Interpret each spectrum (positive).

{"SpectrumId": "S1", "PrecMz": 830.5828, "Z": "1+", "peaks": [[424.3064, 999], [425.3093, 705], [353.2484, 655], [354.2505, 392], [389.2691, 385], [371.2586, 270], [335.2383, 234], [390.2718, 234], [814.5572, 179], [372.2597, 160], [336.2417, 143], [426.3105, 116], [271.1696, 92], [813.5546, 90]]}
The ion is C48H80NO10+. Another ion of the same compound would help confirm this. Estimated probability 0.92. Elutes at 15.0 min.
Peak formulas, by exact mass: m/z 814.5572 C48H78O10+•; m/z 813.5546 C48H77O10+; m/z 425.3093 C21H45O8+; m/z 424.3064 C24H42NO5+; m/z 389.2691 C24H37O4+; m/z 371.2586 C24H35O3+; m/z 354.2505 C16H36NO7+; m/z 353.2484 C24H33O2+; m/z 335.2383 C24H31O+; m/z 271.1696 C18H23O2+

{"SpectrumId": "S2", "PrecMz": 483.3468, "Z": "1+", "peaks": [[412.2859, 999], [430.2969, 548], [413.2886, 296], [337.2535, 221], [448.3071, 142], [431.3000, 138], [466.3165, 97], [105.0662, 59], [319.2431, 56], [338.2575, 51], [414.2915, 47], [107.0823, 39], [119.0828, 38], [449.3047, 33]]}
The ion is C26H47N2O6+. Class: Steroids and steroid derivatives. Estimated probability 1.00. Elutes at 14.4 min.
Peak formulas, by exact mass: m/z 466.3165 C26H44NO6+; m/z 448.3071 C26H42NO5+; m/z 430.2969 C26H40NO4+; m/z 412.2859 C26H38NO3+; m/z 337.2535 C24H33O+; m/z 319.2431 C24H31+; m/z 105.0662 C3H9N2O2+

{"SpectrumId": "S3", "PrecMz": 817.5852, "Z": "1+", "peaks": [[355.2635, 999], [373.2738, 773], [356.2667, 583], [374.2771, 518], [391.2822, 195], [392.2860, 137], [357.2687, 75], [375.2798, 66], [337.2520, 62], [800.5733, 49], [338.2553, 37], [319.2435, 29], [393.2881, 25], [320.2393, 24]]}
The ion is C48H81O10+. Class: Steroids and steroid derivatives. Estimated probability 1.00. Elutes at 13.6 min.
Chance of each structure for C24H40O5 [2M+H]+: cholic acid, CC(CCC(=O)O)C1CCC2C3C(O)CC4CC(O)CCC4(C)C3CC(O)C12C 0.30; other 0.70
Peak formulas, by exact mass: m/z 391.2822 C24H39O4+; m/z 373.2738 C24H37O3+; m/z 355.2635 C24H35O2+; m/z 337.2520 C24H33O+

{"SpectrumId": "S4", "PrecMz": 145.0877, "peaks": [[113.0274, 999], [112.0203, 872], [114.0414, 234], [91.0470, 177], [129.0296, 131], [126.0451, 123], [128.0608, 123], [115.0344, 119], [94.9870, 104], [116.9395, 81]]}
No confident match or formula. Elutes at 7.4 min.

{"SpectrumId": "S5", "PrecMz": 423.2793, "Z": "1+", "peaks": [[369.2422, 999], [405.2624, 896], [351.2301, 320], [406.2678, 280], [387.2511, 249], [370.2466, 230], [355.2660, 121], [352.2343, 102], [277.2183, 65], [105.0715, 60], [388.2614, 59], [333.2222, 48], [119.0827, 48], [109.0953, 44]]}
Ion C24H39O6+, likely [M+H]+ of C24H38O6; structure open. Class: Steroids and steroid derivatives. Estimated probability 0.94. Elutes at 13.5 min.
Chance of each structure for C24H38O6 [M+H]+: CC(CCC(=O)O)C1CCC2C3C(O)CC4CC(O)CCC4(C)C3C(=O)C(O)C12C 0.20; CC(CCC(=O)O)C1CCC2C3C(O)CC4CC(O)CCC4(C)C3(O)CC(=O)C12C 0.08; CC(CCC(=O)O)C1CCC2C3C(=O)C(O)C4CC(O)CCC4(C)C3CC(O)C12C 0.07; other 0.65
Peak formulas, by exact mass: m/z 405.2624 C24H37O5+; m/z 387.2511 C24H35O4+; m/z 369.2422 C24H33O3+; m/z 351.2301 C24H31O2+; m/z 333.2222 C24H29O+; m/z 277.2183 C18H29O2+

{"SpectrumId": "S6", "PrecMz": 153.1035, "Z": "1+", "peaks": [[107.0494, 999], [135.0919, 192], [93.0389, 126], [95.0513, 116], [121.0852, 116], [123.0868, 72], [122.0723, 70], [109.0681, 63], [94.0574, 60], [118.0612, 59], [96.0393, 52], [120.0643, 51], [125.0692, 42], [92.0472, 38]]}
Ion C8H13N2O+, likely [M+H]+ of C8H12N2O; structure open. Estimated probability 0.95. Elutes at 6.3 min.
Chance of each structure for C8H12N2O [M+H]+: 2-[(aminomethylamino)methyl]phenol, NCNCc1ccccc1O 0.15; 3-[[amino(methyl)amino]methyl]phenol, CN(N)Cc1cccc(O)c1 0.09; other 0.76
Peak formulas, by exact mass: m/z 135.0919 C8H11N2+; m/z 107.0494 C7H7O+

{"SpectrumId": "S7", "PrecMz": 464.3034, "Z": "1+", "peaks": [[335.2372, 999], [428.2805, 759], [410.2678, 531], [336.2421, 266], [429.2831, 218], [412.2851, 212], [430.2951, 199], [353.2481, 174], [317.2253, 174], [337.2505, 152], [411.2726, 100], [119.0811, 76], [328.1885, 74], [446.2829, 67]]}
Ion C26H42NO6+, likely [M+H]+ of C26H41NO6; structure open. Class: Steroids and steroid derivatives. Estimated probability 0.91. Elutes at 14.2 min.
Chance of each structure for C26H41NO6 [M+H]+: 7-oxo-glycodeoxycholate, CC(CCC(=O)NCC(=O)O)C1CCC2C3C(=O)CC4CC(O)CCC4(C)C3CC(O)C12C 0.13; other 0.87
Peak formulas, by exact mass: m/z 428.2805 C26H38NO4+; m/z 410.2678 C26H36NO3+; m/z 353.2481 C24H33O2+; m/z 337.2505 C24H33O+; m/z 335.2372 C24H31O+; m/z 317.2253 C24H29+

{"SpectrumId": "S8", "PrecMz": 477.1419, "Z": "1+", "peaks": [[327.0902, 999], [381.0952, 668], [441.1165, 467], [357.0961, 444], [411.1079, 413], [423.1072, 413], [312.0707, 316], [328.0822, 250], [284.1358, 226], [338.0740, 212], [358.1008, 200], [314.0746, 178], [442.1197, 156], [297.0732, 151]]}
Ion C23H25O11+, likely [M+H]+ of C23H24O11; structure open. Class: Flavonoids. Estimated probability 0.91. Elutes at 8.7 min.
Peak formulas, by exact mass: m/z 441.1165 C23H21O9+; m/z 423.1072 C23H19O8+; m/z 411.1079 C22H19O8+; m/z 381.0952 C21H17O7+; m/z 357.0961 C19H17O7+; m/z 327.0902 C11H19O11+

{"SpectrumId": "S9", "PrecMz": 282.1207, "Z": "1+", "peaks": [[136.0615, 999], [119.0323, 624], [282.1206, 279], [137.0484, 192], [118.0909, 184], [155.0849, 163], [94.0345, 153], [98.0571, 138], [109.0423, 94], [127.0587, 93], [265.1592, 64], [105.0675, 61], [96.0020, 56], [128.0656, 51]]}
Ion C11H16N5O4+, likely [M+H]+ of C11H15N5O4; structure open. Class: Purine nucleosides. Estimated probability 0.96. Elutes at 3.1 min.
Chance of each structure for C11H15N5O4 [M+H]+: 3'-O-Methyladenosine, COC1C(CO)OC(n2cnc3c(N)ncnc32)C1O 0.10; CC1(O)C(CO)OC(n2cnc3c(N)ncnc32)C1O 0.05; CC1(CO)OC(n2cnc3c(N)ncnc32)C(O)C1O 0.04; other 0.81
Peak formulas, by exact mass: m/z 137.0484 C7H7NO2+•; m/z 136.0615 C5H6N5+

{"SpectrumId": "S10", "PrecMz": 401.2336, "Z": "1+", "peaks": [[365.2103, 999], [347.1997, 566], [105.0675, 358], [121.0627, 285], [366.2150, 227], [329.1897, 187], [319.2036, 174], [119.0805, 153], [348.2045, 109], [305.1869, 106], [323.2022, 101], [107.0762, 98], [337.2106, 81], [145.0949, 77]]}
Ion C24H33O5+, likely [M+H]+ of C24H32O5; structure open. Class: Steroids and steroid derivatives. Estimated probability 0.96. Elutes at 12.9 min.
Peak formulas, by exact mass: m/z 365.2103 C24H29O3+; m/z 347.1997 C24H27O2+; m/z 329.1897 C24H25O+; m/z 323.2022 C22H27O2+; m/z 319.2036 C23H27O+

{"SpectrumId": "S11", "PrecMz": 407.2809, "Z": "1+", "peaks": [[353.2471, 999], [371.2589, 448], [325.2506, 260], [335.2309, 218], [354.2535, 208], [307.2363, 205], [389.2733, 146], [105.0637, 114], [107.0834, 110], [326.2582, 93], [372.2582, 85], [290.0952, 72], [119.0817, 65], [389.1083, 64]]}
Ion C24H39O5+, likely [M+H]+ of C24H38O5; structure open. Class: Steroids and steroid derivatives. Estimated probability 0.90. Elutes at 13.0 min.
Chance of each structure for C24H38O5 [M+H]+: 3-alpha-7-beta-12-keto, CC(CCC(=O)O)C1CCC2C3C(O)CC4CC(O)CCC4(C)C3CC(=O)C12C 0.07; 3alpha,9alpha-Dihydroxy-11-oxo-5beta-cholan-24-oic Acid, CC(CCC(=O)O)C1CCC2C3CCC4CC(O)CCC4(C)C3(O)C(=O)CC12C 0.04; 7-Ketodeoxycholic acid, CC(CCC(=O)O)C1CCC2C3C(=O)CC4CC(O)CCC4(C)C3CC(O)C12C 0.04; other 0.85
Peak formulas, by exact mass: m/z 371.2589 C24H35O3+; m/z 354.2535 C24H34O2+•; m/z 353.2471 C24H33O2+; m/z 325.2506 C23H33O+

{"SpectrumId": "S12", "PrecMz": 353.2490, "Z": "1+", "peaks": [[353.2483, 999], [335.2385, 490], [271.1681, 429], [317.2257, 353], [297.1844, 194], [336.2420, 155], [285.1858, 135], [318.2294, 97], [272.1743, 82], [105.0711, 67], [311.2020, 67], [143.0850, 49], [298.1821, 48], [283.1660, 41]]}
The ion is C24H33O2+. Estimated probability 0.97. Elutes at 15.0 min.
Peak formulas, by exact mass: m/z 353.2483 precursor; m/z 335.2385 C24H31O+; m/z 317.2257 C24H29+; m/z 311.2020 C21H27O2+; m/z 297.1844 C20H25O2+; m/z 285.1858 C19H25O2+; m/z 271.1681 C18H23O2+; m/z 143.0850 C11H11+; m/z 105.0711 C8H9+

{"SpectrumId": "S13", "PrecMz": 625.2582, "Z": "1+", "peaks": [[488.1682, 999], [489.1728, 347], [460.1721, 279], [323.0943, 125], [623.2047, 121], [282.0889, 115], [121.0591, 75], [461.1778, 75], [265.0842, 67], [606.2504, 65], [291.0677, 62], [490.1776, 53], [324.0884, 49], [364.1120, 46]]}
Ion C36H37N2O8+, likely [M+H]+ of C36H36N2O8; structure open. Estimated probability 0.97. Elutes at 12.3 min.
Chance of each structure for C36H36N2O8 [M+H]+: Cannabisin D, COc1cc(C2c3cc(O)c(OC)cc3C=C(C(=O)NCCc3ccc(O)cc3)C2C(=O)NCCc2ccc(O)cc2)ccc1O 0.11; COc1cc(C2c3cc(O)c(OC)cc3C(=CC(=O)NCCc3ccc(O)cc3)C2C(=O)NCCc2ccc(O)cc2)ccc1O 0.05; Grossamide or its isomer, COc1cc(C2Oc3c(OC)cc(C=CC(=O)NCCc4ccc(O)cc4)cc3C2C(=O)NCCc2ccc(O)cc2)ccc1O 0.03; COc1cc(C=C(C(=O)NCCc2ccc(O)cc2)C(=Cc2ccc(O)c(OC)c2)C(=O)NCCc2ccc(O)cc2)ccc1O 0.03; other 0.78
Peak formulas, by exact mass: m/z 488.1682 C28H26NO7+; m/z 460.1721 C34H22NO+; m/z 324.0884 C18H14NO5+; m/z 282.0889 C17H14O4+•

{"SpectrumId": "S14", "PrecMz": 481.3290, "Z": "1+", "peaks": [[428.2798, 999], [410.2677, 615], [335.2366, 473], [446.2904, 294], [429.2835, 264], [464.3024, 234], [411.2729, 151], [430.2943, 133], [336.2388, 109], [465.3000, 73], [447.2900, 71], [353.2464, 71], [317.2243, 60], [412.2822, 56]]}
Ion C26H45N2O6+, likely [M+NH4]+ of C26H41NO6; structure open. Class: Steroids and steroid derivatives. Estimated probability 0.98. Elutes at 14.2 min.
Chance of each structure for C26H41NO6 [M+NH4]+: 7-oxo-glycodeoxycholate, CC(CCC(=O)NCC(=O)O)C1CCC2C3C(=O)CC4CC(O)CCC4(C)C3CC(O)C12C 0.13; other 0.87
Peak formulas, by exact mass: m/z 465.3000 C25H41N2O6+; m/z 464.3024 C26H42NO6+; m/z 446.2904 C26H40NO5+; m/z 428.2798 C26H38NO4+; m/z 410.2677 C26H36NO3+; m/z 335.2366 C24H31O+

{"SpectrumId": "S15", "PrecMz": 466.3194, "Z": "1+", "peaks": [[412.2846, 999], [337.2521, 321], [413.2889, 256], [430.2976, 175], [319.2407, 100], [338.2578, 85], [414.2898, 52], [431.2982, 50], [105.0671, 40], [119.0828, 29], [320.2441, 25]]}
Formula C26H43NO6, ion [M+H]+. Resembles glycocholic acid (OC(=O)CNC(=O)CCC(C)C1CCC2C3C(O)CC4CC(O)CCC4(C)C3CC(O)C12C) but not peak for peak; possibly an isomer. Belongs to Lipids and lipid-like molecules > Steroids and steroid derivatives. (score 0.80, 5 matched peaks). Elutes at 14.3 min.
Peak formulas, by exact mass: m/z 430.2976 C26H40NO4+; m/z 412.2846 C26H38NO3+; m/z 337.2521 C24H33O+; m/z 319.2407 C24H31+

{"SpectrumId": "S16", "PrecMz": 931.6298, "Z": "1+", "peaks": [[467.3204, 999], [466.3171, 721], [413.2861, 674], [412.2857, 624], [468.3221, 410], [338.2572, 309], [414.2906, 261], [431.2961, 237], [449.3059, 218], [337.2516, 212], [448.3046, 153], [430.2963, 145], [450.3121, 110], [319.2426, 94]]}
The ion is C52H87N2O12+. Class: Steroids and steroid derivatives. Estimated probability 1.00. Elutes at 14.3 min.
Peak formulas, by exact mass: m/z 467.3204 C23H47O9+; m/z 466.3171 C26H44NO6+; m/z 449.3059 C30H41O3+; m/z 448.3046 C26H42NO5+; m/z 431.2961 C30H39O2+; m/z 430.2963 C26H40NO4+; m/z 412.2857 C26H38NO3+; m/z 338.2572 C19H34N2O3+•; m/z 319.2426 C24H31+

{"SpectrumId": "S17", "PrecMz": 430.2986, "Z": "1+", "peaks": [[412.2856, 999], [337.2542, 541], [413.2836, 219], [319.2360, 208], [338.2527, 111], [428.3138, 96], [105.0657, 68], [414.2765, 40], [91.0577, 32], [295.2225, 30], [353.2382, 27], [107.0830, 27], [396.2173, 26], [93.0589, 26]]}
The ion is C26H40NO4+. Another ion of the same compound would help confirm this. Estimated probability 0.90. Elutes at 14.3 min.
Peak formulas, by exact mass: m/z 412.2856 C26H38NO3+; m/z 337.2542 C24H33O+

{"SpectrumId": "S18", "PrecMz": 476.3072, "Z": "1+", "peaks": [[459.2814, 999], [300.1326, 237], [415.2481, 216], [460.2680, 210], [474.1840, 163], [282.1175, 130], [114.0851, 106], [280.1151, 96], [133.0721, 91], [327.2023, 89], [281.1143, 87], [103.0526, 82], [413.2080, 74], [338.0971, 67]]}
Precursor ion composition C27H40F2N3O2+; no structure assigned. Elutes at 7.5 min.
Peak formulas, by exact mass: m/z 459.2814 C27H37F2N2O2+; m/z 415.2481 C26H33F2O2+; m/z 300.1326 C19H18F2O+•; m/z 282.1175 C14H16F2N2O2+•; m/z 280.1151 C15H16F2NO2+

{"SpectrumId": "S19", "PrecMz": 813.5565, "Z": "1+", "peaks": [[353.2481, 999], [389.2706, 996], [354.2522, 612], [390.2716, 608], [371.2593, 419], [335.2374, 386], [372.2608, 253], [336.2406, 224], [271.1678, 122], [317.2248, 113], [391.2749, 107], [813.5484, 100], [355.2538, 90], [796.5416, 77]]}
The ion is C48H77O10+. Class: Steroids and steroid derivatives. Estimated probability 1.00. Elutes at 15.0 min.
Peak formulas, by exact mass: m/z 813.5484 precursor; m/z 389.2706 C24H37O4+; m/z 371.2593 C24H35O3+; m/z 353.2481 C24H33O2+; m/z 335.2374 C24H31O+; m/z 317.2248 C24H29+; m/z 271.1678 C18H23O2+

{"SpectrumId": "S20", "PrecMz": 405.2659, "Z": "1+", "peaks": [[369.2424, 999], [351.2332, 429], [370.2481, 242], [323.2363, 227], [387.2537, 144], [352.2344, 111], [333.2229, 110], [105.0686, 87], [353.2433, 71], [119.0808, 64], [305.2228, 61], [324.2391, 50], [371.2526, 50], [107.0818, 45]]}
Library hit: 3a-7,12-diketo-cholanic-acid; C24H36O5; [M+H]+; CC(CCC(=O)O)C1CCC2C3C(=O)CC4CC(O)CCC4(C)C3CC(=O)C12C. Ambiguous: CC(CCC(=O)O)C1CCC2C3C(=O)C(=O)C4CC(O)CCC4(C)C3CCC12C fits too. Class: Lipids and lipid-like molecules > Steroids and steroid derivatives. Elutes at 15.3 min.
Peak formulas, by exact mass: m/z 387.2537 C24H35O4+; m/z 369.2424 C24H33O3+; m/z 351.2332 C24H31O2+; m/z 333.2229 C24H29O+; m/z 323.2363 C23H31O+

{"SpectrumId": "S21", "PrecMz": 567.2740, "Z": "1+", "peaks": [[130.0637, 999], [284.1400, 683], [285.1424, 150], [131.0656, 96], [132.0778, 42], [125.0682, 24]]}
The ion is C32H35N6O4+. Class: Carboxylic acids and derivatives. Estimated probability 1.00. Elutes at 8.7 min.
Peak formulas, by exact mass: m/z 284.1400 C16H18N3O2+; m/z 132.0778 C4H10N3O2+

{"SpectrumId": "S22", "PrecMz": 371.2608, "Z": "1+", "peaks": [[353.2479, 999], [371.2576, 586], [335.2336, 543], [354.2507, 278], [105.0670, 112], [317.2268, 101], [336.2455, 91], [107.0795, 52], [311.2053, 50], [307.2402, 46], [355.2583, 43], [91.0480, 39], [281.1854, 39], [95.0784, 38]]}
The ion is C24H35O3+. Class: Steroids and steroid derivatives. May be an in-source fragment. Estimated probability 0.99. Elutes at 15.1 min.
Peak formulas, by exact mass: m/z 371.2576 precursor; m/z 353.2479 C24H33O2+; m/z 317.2268 C24H29+; m/z 307.2402 C23H31+

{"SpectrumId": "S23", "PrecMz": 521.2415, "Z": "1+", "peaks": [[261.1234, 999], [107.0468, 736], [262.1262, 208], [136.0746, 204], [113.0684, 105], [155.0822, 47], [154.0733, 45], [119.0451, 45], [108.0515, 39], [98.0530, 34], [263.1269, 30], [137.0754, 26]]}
The ion is C28H33N4O6+. Class: Carboxylic acids and derivatives. Estimated probability 1.00. Elutes at 5.4 min.
Peak formulas, by exact mass: m/z 261.1234 C14H17N2O3+; m/z 155.0822 C7H11N2O2+; m/z 136.0746 C6H8N4+•; m/z 119.0451 C3H7N2O3+; m/z 107.0468 C5H5N3+•

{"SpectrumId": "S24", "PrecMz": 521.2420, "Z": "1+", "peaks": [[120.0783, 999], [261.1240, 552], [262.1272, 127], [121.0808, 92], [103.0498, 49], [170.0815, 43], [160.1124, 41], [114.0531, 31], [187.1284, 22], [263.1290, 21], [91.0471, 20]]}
The ion is C28H33N4O6+. Class: Carboxylic acids and derivatives. Estimated probability 0.98. Elutes at 6.8 min.
Peak formulas, by exact mass: m/z 261.1240 C14H17N2O3+; m/z 170.0815 C8H12NO3+; m/z 160.1124 C11H14N+; m/z 103.0498 C3H7N2O2+

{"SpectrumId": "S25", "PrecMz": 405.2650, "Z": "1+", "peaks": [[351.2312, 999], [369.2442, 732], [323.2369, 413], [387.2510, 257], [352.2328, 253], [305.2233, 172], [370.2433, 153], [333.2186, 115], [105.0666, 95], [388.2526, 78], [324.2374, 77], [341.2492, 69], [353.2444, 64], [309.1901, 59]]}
[M+H]+ of 3a-7,12-diketo-cholanic-acid (C24H36O5); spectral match. C1(C(C)CCC(=O)O)CCC2C3C(=O)CC4CC(O)CCC4(C)C3CC(=O)C12C. (Lipids and lipid-like molecules > Steroids and steroid derivatives). Elutes at 14.0 min.
Peak formulas, by exact mass: m/z 387.2510 C24H35O4+; m/z 369.2442 C24H33O3+; m/z 351.2312 C24H31O2+; m/z 341.2492 C23H33O2+; m/z 323.2369 C23H31O+

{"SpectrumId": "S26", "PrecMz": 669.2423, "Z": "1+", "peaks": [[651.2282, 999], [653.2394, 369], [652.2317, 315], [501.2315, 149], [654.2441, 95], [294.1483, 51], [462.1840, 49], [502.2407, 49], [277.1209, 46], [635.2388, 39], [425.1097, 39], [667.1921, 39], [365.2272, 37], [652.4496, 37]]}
Formula C32H39ClF2N2O9 ([M+H]+), rings plus double bonds: 13. No structure assigned. Elutes at 9.9 min.
Peak formulas, by exact mass: m/z 651.2282 C32H38ClF2N2O8+

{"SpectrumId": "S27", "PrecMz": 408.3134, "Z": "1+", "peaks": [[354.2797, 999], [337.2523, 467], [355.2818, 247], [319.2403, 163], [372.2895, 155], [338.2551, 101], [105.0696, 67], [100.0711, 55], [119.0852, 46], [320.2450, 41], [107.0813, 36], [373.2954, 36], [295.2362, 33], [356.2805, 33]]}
Ion C24H42NO4+, likely [M+H]+ of C24H41NO4; structure open. Class: Steroids and steroid derivatives. Estimated probability 0.99. Elutes at 14.4 min.
Chance of each structure for C24H41NO4 [M+H]+: CC(CCC(N)=O)C1CCC2C3C(O)CC4CC(O)CCC4(C)C3CC(O)C12C 0.17; CC(CCC(N)=O)C1CCC2C3C(O)C(O)C4CC(O)CCC4(C)C3CCC12C (in silico) 0.03; other 0.80
Peak formulas, by exact mass: m/z 372.2895 C24H38NO2+; m/z 354.2797 C24H36NO+; m/z 337.2523 C24H33O+; m/z 319.2403 C24H31+; m/z 119.0852 C9H11+; m/z 105.0696 C8H9+

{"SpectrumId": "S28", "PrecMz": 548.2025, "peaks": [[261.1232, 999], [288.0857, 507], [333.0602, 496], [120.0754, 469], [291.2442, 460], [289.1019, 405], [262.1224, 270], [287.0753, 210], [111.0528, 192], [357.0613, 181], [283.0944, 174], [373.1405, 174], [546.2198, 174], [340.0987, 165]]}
No confident match or formula. Elutes at 7.3 min.

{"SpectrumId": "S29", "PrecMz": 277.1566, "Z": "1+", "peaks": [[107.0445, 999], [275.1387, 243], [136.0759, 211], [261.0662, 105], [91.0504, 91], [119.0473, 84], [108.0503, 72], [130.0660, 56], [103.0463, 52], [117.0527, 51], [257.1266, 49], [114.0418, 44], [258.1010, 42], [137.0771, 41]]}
Ion C15H21N2O3+, likely [M+H]+ of C15H20N2O3; structure open. Estimated probability 0.92. Elutes at 7.7 min.
Chance of each structure for C15H20N2O3 [M+H]+: Cyclo(Tyr-Leu), CC(C)CC1NC(=O)C(Cc2ccc(O)cc2)NC1=O 0.43; CCC(C)C1NC(=O)C(Cc2ccc(O)cc2)NC1=O 0.04; other 0.53
Peak formulas, by exact mass: m/z 136.0759 C8H10NO+; m/z 130.0660 C9H8N+; m/z 107.0445 C2H7N2O3+; m/z 91.0504 C2H7N2O2+

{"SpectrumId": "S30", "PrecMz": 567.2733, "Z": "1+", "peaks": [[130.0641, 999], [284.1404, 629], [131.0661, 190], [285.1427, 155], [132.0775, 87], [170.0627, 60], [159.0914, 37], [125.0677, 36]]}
The ion is C32H35N6O4+. Class: Carboxylic acids and derivatives. Estimated probability 1.00. Elutes at 9.4 min.
Peak formulas, by exact mass: m/z 284.1404 C16H18N3O2+; m/z 132.0775 C4H10N3O2+; m/z 130.0641 C9H8N+

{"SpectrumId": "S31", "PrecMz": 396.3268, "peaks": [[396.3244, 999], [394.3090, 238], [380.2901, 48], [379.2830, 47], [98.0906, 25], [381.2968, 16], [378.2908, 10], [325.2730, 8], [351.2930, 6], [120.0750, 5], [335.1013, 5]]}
No annotation. Elutes at 12.1 min.

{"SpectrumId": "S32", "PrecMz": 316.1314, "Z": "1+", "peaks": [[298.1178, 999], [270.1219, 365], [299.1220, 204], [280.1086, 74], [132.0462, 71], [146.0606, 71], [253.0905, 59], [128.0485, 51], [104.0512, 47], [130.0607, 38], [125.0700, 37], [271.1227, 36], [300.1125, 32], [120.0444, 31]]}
Ion C16H18N3O4+, likely [M+H]+ of C16H17N3O4; structure open. Estimated probability 0.94. Elutes at 6.6 min.
Chance of each structure for C16H17N3O4 [M+H]+: Asperochramide D, O=C1NC(CC2(O)C(=O)Nc3ccccc32)C(=O)N2CCCC12 0.19; O=C1C2CCCN2C(=O)C2(O)CC3(O)c4ccccc4NC3N12 (in silico) 0.03; O=C1C2C(O)C3(O)c4ccccc4NC3N2C(=O)C2CCCN12 (in silico) 0.03; other 0.75
Peak formulas, by exact mass: m/z 298.1178 C16H16N3O3+; m/z 280.1086 C16H14N3O2+; m/z 146.0606 C9H8NO+; m/z 128.0485 C9H6N+

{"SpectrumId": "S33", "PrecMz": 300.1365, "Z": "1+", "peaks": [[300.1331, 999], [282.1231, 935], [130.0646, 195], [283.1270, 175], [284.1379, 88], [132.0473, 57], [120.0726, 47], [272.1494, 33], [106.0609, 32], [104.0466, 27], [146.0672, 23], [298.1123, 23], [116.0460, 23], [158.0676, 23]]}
Ion C16H18N3O3+, likely [M+H]+ of C16H17N3O3; structure open. Estimated probability 0.85. Elutes at 8.6 min.
Chance of each structure for C16H17N3O3 [M+H]+: O=C1C2CC3(O)c4ccccc4NC3N2C(=O)C2CCCN12 0.22; O=C1NC(CC23OC2Nc2ccccc23)C(=O)N2CCCC12 (in silico) 0.06; CC12CCC(=O)N1C(Cc1c[nH]c3ccccc13)C(=O)N2O 0.04; other 0.68
Peak formulas, by exact mass: m/z 300.1331 precursor; m/z 282.1231 C16H16N3O2+; m/z 130.0646 C9H8N+

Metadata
Sample origin: Bacillus velezensis
MS platform: micrOTOF-Q II
Preparation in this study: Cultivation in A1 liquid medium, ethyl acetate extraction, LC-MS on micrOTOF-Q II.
Run details: material: culture extract; medium: A1 liquid medium; extract: ethyl acetate
Study: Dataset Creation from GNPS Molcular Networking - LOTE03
